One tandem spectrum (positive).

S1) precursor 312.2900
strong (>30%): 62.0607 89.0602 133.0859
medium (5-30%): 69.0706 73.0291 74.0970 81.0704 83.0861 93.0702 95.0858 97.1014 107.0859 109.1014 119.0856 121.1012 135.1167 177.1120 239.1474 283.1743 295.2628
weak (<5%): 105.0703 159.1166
N-acylethanolamine; NAE 17:1; C19H37NO2; [M+H]+. It comes off at 20.2 min.
Peak assignments: 159.1166 C12H15+; 135.1167 C10H15+; 121.1012 C9H13+; 119.0856 C9H11+; 109.1014 C8H13+; 107.0859 C8H11+; 105.0703 C8H9+; 97.1014 C7H13+; 95.0858 C7H11+; 93.0702 C7H9+; 83.0861 C6H11+; 81.0704 C6H9+; 74.0970 C4H12N+; 73.0291 C3H5O2+; 69.0706 C5H9+; 62.0607 C2H8NO+

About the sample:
Sample origin: Theonella swinhoei
Instrument: Q Exactive
Preparation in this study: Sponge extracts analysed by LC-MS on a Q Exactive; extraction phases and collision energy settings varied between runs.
Project: Theonella swinhoei (white chemotype)
